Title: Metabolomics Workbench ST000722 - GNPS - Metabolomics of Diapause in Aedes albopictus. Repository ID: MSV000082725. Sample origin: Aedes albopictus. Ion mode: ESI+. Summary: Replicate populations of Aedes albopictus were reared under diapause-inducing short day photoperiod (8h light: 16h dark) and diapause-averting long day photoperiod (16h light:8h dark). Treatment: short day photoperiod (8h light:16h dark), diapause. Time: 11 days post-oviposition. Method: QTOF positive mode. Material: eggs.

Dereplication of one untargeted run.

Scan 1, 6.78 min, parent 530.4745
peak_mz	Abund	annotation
257.2102	46	C15H29O3+
285.2427	8	C17H33O3+
313.2729	59	C19H37O3+
364.3609	4
495.4398	100	C31H59O4+ loss of H2O + NH3
513.4537	8
ID: Ion formula probably C31H64NO5+.

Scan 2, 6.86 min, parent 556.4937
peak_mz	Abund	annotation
257.2104	17	C15H29O3+
283.2258	4	C17H31O3+
285.2421	53	C17H33O3+
311.2580	56	C19H35O3+
313.2722	5	C19H37O3+
339.2892	23	C21H39O3+
521.4554	100	C33H61O4+ loss of H2O + NH3
539.4668	12	C33H63O5+ loss of NH3
556.4929	29	C33H66NO5+ (precursor)
ID: Lipid: DG 30:1 (C33H62O5, [M+NH4]+). Sum composition; the individual chains are not resolved.

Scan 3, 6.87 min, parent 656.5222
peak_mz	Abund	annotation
201.1635	4	C15H21+
267.2114	5	C20H27+
285.2209	8	C20H29O+
335.2577	5	C21H35O3+
337.2735	67	C21H37O3+
359.2560	12	C23H35O3+
621.4969	9
639.4985	28	C41H67O5+ loss of NH3
656.5211	100	C41H70NO5+ (precursor)
ID: Likely formula C41H66O5 ([M+NH4]+, ion C41H70NO5+). Likely class: Glycerolipids.

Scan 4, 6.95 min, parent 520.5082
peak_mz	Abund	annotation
196.2045	6	C13H26N+
208.2057	65	C14H26N+
226.2170	9	C14H28NO+
312.3271	2
490.4990	3	C33H64NO+ loss of CH2O
502.4956	11	C34H64NO+ loss of H2O
520.5089	100	C34H66NO2+ (precursor)
ID: Ion formula C34H66NO2+; adduct and structure open. Likely class: Sphingolipids.

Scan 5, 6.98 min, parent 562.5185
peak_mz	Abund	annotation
206.1897	49	C14H24N+
356.3514	4	C22H46NO2+
532.5093	5	C35H66NO2+ loss of CH2O
544.5088	100	C36H66NO2+ loss of H2O
562.5198	62	C36H68NO3+ (precursor)
ID: Ion formula C36H68NO3+; adduct and structure open.

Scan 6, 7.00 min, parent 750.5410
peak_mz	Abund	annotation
184.0719	2	C5H15NO4P+
294.3151	1	C20H40N+
307.2999	1
359.2581	24	C23H35O3+
392.2916	17
466.3342	1
482.2647	3	C25H41NO6P+
603.5434	1
609.5225	10	C41H69O3+ loss of C2H8NO4P
707.5025	1
732.5223	1
750.5464	100	C43H77NO7P+ (precursor)
ID: Ion formula C43H77NO7P+; adduct and structure open. Likely class: Glycerophospholipids.

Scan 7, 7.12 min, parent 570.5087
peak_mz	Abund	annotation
271.2275	12	C16H31O3+
299.2581	45	C18H35O3+
311.2585	46	C19H35O3+
339.2888	14	C21H39O3+
535.4731	100	C34H63O4+ loss of H2O + NH3
553.4810	10	C34H65O5+ loss of NH3
570.5069	52	C34H68NO5+ (precursor)
ID: Lipid: DG 15:0_16:1 (C34H64O5, [M+NH4]+). Double-bond positions are not determined.

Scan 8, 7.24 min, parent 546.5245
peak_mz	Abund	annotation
206.1897	10	C14H24N+
234.2215	100	C16H28N+
528.5148	77	C36H66NO+ loss of H2O
546.5253	79	C36H68NO2+ (precursor)
ID: Ion formula probably C36H68NO2+. Another ion of the same compound would help confirm this.

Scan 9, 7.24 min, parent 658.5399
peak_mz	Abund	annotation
203.1786	4	C15H23+
267.2115	4	C20H27+
269.2256	6	C20H29+
285.2211	5	C20H29O+
287.2369	11	C20H31O+
337.2745	87	C21H37O3+
339.2897	45	C21H39O3+
359.2586	8	C23H35O3+
361.2751	16
623.5030	20	C41H67O4+ loss of H2O + NH3
641.5147	44	C41H69O5+ loss of NH3
658.5413	100	C41H72NO5+ (precursor)
ID: DG 38:6, C41H68O5, [M+NH4]+; diacylglycerol by its class-specific fragments. Sum composition; the individual chains are not resolved.

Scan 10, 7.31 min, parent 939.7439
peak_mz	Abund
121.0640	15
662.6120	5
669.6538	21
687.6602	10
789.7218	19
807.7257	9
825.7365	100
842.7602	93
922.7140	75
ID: Unassigned.

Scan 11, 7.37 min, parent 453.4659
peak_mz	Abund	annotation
57.0732	2
67.0555	1
69.0713	1
81.0715	3
83.0880	3
85.1026	1
95.0858	7	C7H11+
97.1018	3	C7H13+
109.0997	3
111.1166	4	C8H15+
113.1325	1
123.1165	5	C9H15+
125.1304	1
137.1308	2
139.1446	1
151.1539	3
153.1602	1
167.1815	2
361.3840	4
417.4304	5
417.4523	12
435.4573	25	C30H59O+ loss of H2O
435.4918	2
436.4403	3
453.4652	100	C30H61O2+ (precursor)
ID: Likely formula C30H60O2 ([M+H]+, ion C30H61O2+). Likely class: Fatty Acyls.
Structure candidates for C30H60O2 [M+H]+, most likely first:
FA 30:0, CCCCCCCCCCCCCCCCCCCCCCCCCCCCCC(=O)O, p=0.20
30-hydroxytriacontan-2-one, CC(=O)CCCCCCCCCCCCCCCCCCCCCCCCCCCCO, p=0.05
CCCCCCCCCCCCCCCCCCCC(=O)CCCCCCCCCCO (in silico), p=0.03
something else, p=0.72

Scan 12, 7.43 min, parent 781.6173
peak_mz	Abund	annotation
121.0646	1	C8H9O+
184.0728	1
598.5551	11
640.5718	2	C37H80NNaO3P+ loss of C6H7NO3
640.6017	1
722.5464	23	C40H78NNaO6P+ loss of C3H9N
781.6197	100	C43H87N2NaO6P+ (precursor)
ID: Likely formula C43H87N2O6P ([M+Na]+, ion C43H87N2NaO6P+). Likely class: Sphingolipids.

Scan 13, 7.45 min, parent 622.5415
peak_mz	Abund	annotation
311.2552	3
323.2594	8
325.2729	51	C20H37O3+
327.2898	4	C20H39O3+
335.2592	3
337.2729	46	C21H37O3+
339.2886	10	C21H39O3+
587.5032	99	C38H67O4+ loss of H2O + NH3
605.5120	30	C38H69O5+ loss of NH3
622.5356	100	C38H72NO5+ (precursor)
ID: diacylglycerol; DG 17:1_18:2; C38H68O5; [M+NH4]+. Chain lengths come from the fragments; sn-positions and double-bond positions are open.

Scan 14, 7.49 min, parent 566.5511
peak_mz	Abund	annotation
196.2058	4
208.2057	38	C14H26N+
224.2372	5	C15H30N+
226.2164	6	C14H28NO+
236.2373	51	C16H30N+
254.2474	8	C16H32NO+
518.5314	5	C35H68NO+ loss of CH4O2
530.5292	18	C36H68NO+ loss of 2 H2O
548.5403	100	C36H70NO2+ loss of H2O
566.5503	27	C36H72NO3+ (precursor)
ID: Likely formula C36H71NO3 ([M+H]+, ion C36H72NO3+). Likely class: Sphingolipids.

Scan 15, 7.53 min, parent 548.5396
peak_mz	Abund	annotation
196.2050	8	C13H26N+
208.2053	75	C14H26N+
226.2158	13	C14H28NO+
236.2366	4	C16H30N+
340.3571	4	C22H46NO+
518.5284	5	C35H68NO+ loss of CH2O
530.5293	16	C36H68NO+ loss of H2O
548.5394	100	C36H70NO2+ (precursor)
ID: Ion formula C36H70NO2+; adduct and structure open. Likely class: Sphingolipids.

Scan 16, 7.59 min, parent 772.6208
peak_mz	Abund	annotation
184.0737	27	C5H15NO4P+
631.5681	48	C41H75O4+ loss of C3H12NO3P
772.6190	100	C44H87NO7P+ (precursor)
ID: ether phosphatidylcholine; PC O-36:2; C44H86NO7P; [M+H]+. Only the total of carbons and double bonds is known.

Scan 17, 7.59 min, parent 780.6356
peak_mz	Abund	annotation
234.2212	12	C16H28N+
600.5720	65	C40H74NO2+ loss of C6H12O6
602.5905	4
618.5841	10	C40H76NO3+ loss of C6H10O5
639.5719	22	C43H75O3+ loss of C3H11NO5
780.6284	100	C46H86NO8+ (precursor)
ID: Likely formula C46H85NO8 ([M+H]+, ion C46H86NO8+).

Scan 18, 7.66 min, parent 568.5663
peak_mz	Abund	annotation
238.2522	7	C16H32N+
256.2631	15	C16H34NO+
274.2740	4	C16H36NO2+
312.3263	11	C20H42NO+
532.5461	7	C36H70NO+ loss of 2 H2O
550.5563	100	C36H72NO2+ loss of H2O
568.5668	71	C36H74NO3+ (precursor)
ID: Likely formula C36H73NO3 ([M+H]+, ion C36H74NO3+). Likely class: Sphingolipids.
